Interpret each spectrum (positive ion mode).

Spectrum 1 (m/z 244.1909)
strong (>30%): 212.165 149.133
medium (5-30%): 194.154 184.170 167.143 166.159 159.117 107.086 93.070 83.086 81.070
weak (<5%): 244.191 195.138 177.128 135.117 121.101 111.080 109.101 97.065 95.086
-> Ion C13H26NO3+, likely [M+H]+ of C13H25NO3; structure open. Observed at 487 s.
Annotated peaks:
- 244.191 C13H26NO3+ precursor
- 212.165 C12H22NO2+ (loss of CH4O)
- 194.154 C12H20NO+ (loss of CH6O2)
- 184.170 C11H22NO+ (loss of C2H4O2)
- 177.128 C12H17O+ (loss of CH9NO2)
- 167.143 C11H19O+ (loss of C2H7NO2)
- 166.159 C11H20N+ (loss of C2H6O3)
- 159.117 C12H15+ (loss of CH11NO3)
- 149.133 C11H17+ (loss of C2H9NO3)
- 107.086 C8H11+ (loss of C5H15NO3)
- 93.070 C7H9+ (loss of C6H17NO3)
- 83.086 C6H11+ (loss of C7H15NO3)
- 81.070 C6H9+ (loss of C7H17NO3)

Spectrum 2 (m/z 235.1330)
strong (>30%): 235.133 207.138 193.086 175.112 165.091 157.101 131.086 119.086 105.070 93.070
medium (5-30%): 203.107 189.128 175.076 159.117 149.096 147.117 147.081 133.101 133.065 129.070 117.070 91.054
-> Ion formula C14H19O3+; adduct and structure open. Observed at 488 s.
Annotated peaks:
- 235.133 C14H19O3+ precursor
- 207.138 C13H19O2+ (loss of CO)
- 203.107 C13H15O2+ (loss of CH4O)
- 193.086 C11H13O3+ (loss of C3H6)
- 189.128 C13H17O+ (loss of CH2O2)
- 175.112 C12H15O+ (loss of C2H4O2)
- 175.076 C11H11O2+ (loss of C3H8O)
- 165.091 C10H13O2+ (loss of C4H6O)
- 159.117 C12H15+ (loss of C2H4O3)
- 157.101 C12H13+ (loss of C2H6O3)
- 149.096 C10H13O+ (loss of C4H6O2)
- 147.117 C11H15+ (loss of C3H4O3)
- 147.081 C10H11O+ (loss of C4H8O2)
- 133.065 C9H9O+ (loss of C5H10O2)
- 131.086 C10H11+ (loss of C4H8O3)
- 129.070 C10H9+ (loss of C4H10O3)
- 119.086 C9H11+ (loss of C5H8O3)
- 117.070 C9H9+ (loss of C5H10O3)
- 105.070 C8H9+ (loss of C6H10O3)
- 93.070 C7H9+ (loss of C7H10O3)
- 91.054 C7H7+ (loss of C7H12O3)

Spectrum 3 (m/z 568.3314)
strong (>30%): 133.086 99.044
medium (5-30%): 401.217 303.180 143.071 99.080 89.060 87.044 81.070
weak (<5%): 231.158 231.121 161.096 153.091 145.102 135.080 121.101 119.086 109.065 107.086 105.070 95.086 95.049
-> Ion C26H50NO12+, likely [M+NH4]+ of C26H46O12; structure open. Class: Carboxylic acids and derivatives. Observed at 488 s.
Annotated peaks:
- 303.180 C15H27O6+
- 143.071 C7H11O3+
- 107.086 C8H11+
- 99.080 C6H11O+
- 99.044 C5H7O2+
- 95.086 C7H11+
- 89.060 C4H9O2+
- 87.044 C4H7O2+
- 81.070 C6H9+

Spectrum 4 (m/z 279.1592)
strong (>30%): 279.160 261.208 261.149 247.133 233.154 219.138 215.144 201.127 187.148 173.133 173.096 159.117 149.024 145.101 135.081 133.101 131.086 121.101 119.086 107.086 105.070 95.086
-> Ion C16H23O4+, likely [M+H]+ of C16H22O4; structure open. Observed at 489 s.
Annotated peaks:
- 279.160 C16H23O4+ precursor
- 261.149 C16H21O3+ (loss of H2O)
- 247.133 C15H19O3+ (loss of CH4O)
- 233.154 C15H21O2+ (loss of CH2O2)
- 219.138 C14H19O2+ (loss of C2H4O2)
- 215.144 C15H19O+ (loss of CH2O2 + H2O)
- 201.127 C14H17O+ (loss of C2H6O3)
- 187.148 C14H19+ (loss of C2H4O4)
- 173.133 C13H17+ (loss of C3H6O4)
- 173.096 C12H13O+ (loss of C4H10O3)
- 159.117 C12H15+ (loss of C4H8O4)
- 149.024 C8H5O3+ (loss of C8H18O)
- 131.086 C10H11+ (loss of C6H12O4)
- 119.086 C9H11+ (loss of C7H12O4)
- 107.086 C8H11+ (loss of C8H12O4)
- 105.070 C8H9+ (loss of C8H14O4)
- 95.086 C7H11+ (loss of C9H12O4)

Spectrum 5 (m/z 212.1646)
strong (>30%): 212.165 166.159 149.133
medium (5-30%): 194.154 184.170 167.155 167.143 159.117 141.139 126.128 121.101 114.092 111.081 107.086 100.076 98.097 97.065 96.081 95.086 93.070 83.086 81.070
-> Ion formula C12H22NO2+; adduct and structure open. Observed at 490 s.
Annotated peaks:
- 212.165 C12H22NO2+ precursor
- 194.154 C12H20NO+ (loss of H2O)
- 184.170 C11H22NO+ (loss of CO)
- 167.143 C11H19O+ (loss of CH3NO)
- 166.159 C11H20N+ (loss of CH2O2)
- 159.117 C12H15+ (loss of 2 H2O + NH3)
- 149.133 C11H17+ (loss of CH5NO2)
- 126.128 C8H16N+ (loss of C4H6O2)
- 114.092 C6H12NO+ (loss of C6H10O)
- 111.081 C7H11O+ (loss of C5H11NO)
- 107.086 C8H11+ (loss of C4H11NO2)
- 100.076 C5H10NO+ (loss of C7H12O)
- 98.097 C6H12N+ (loss of C6H10O2)
- 97.065 C6H9O+ (loss of C6H13NO)
- 96.081 C6H10N+ (loss of C6H12O2)
- 95.086 C7H11+ (loss of C5H11NO2)
- 93.070 C7H9+ (loss of C5H13NO2)
- 83.086 C6H11+ (loss of C6H11NO2)
- 81.070 C6H9+ (loss of C6H13NO2)

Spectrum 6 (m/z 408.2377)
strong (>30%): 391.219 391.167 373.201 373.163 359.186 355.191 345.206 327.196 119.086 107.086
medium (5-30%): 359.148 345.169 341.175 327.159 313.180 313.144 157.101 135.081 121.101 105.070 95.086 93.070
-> Ion C22H34NO6+, likely [M+NH4]+ of C22H30O6; structure open. Observed at 491 s.
Annotated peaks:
- 373.201 C22H29O5+ (loss of H2O + NH3)
- 359.186 C21H27O5+ (loss of CH7NO)
- 355.191 C22H27O4+ (loss of 2 H2O + NH3)
- 345.206 C21H29O4+ (loss of CH5NO2)
- 345.169 C20H25O5+ (loss of C2H9NO)
- 341.175 C21H25O4+ (loss of CH9NO2)
- 327.196 C21H27O3+ (loss of CH7NO3)
- 327.159 C20H23O4+ (loss of C2H11NO2)
- 313.180 C20H25O3+ (loss of C2H9NO3)
- 313.144 C19H21O4+ (loss of C3H13NO2)
- 157.101 C12H13+
- 119.086 C9H11+
- 107.086 C8H11+
- 105.070 C8H9+
- 95.086 C7H11+
- 93.070 C7H9+

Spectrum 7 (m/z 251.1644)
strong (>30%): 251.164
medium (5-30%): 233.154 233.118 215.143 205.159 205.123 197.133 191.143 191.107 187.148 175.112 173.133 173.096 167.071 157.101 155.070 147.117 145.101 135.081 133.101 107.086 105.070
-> Ion C15H23O3+, likely [M+H]+ of C15H22O3; structure open. Observed at 493 s.
Annotated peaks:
- 251.164 C15H23O3+ precursor
- 233.154 C15H21O2+ (loss of H2O)
- 215.143 C15H19O+ (loss of 2 H2O)
- 205.159 C14H21O+ (loss of CH2O2)
- 205.123 C13H17O2+ (loss of C2H6O)
- 197.133 C15H17+ (loss of 3 H2O)
- 191.143 C13H19O+ (loss of C2H4O2)
- 191.107 C12H15O2+ (loss of C3H8O)
- 187.148 C14H19+ (loss of CH2O2 + H2O)
- 175.112 C12H15O+ (loss of C3H8O2)
- 173.133 C13H17+ (loss of C2H6O3)
- 173.096 C12H13O+ (loss of C3H10O2)
- 167.071 C9H11O3+ (loss of C6H12)
- 157.101 C12H13+ (loss of C3H10O3)
- 155.070 C8H11O3+ (loss of C7H12)
- 147.117 C11H15+ (loss of C4H8O3)
- 107.086 C8H11+ (loss of C7H12O3)
- 105.070 C8H9+ (loss of C7H14O3)

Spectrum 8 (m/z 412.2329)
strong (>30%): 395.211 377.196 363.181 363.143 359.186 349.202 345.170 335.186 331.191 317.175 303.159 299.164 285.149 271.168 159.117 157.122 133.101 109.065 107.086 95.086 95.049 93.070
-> Ion C21H34NO7+, likely [M+NH4]+ of C21H30O7; structure open. Observed at 493 s.
Annotated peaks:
- 377.196 C21H29O6+ (loss of H2O + NH3)
- 363.181 C20H27O6+ (loss of CH7NO)
- 359.186 C21H27O5+ (loss of 2 H2O + NH3)
- 349.202 C20H29O5+ (loss of CH5NO2)
- 345.170 C20H25O5+ (loss of CH9NO2)
- 335.186 C19H27O5+ (loss of C2H7NO2)
- 331.191 C20H27O4+ (loss of CH7NO3)
- 317.175 C19H25O4+ (loss of C2H9NO3)
- 303.159 C18H23O4+ (loss of C3H11NO3)
- 299.164 C19H23O3+ (loss of C2H11NO4)
- 285.149 C18H21O3+ (loss of C3H13NO4)
- 159.117 C12H15+
- 157.122 C9H17O2+
- 109.065 C7H9O+
- 107.086 C8H11+
- 95.086 C7H11+
- 95.049 C6H7O+
- 93.070 C7H9+

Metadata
Source given for the study: Ocean Environmental Samples
Mass spectrometer: Q Exactive
Method: Q Exactive
Title: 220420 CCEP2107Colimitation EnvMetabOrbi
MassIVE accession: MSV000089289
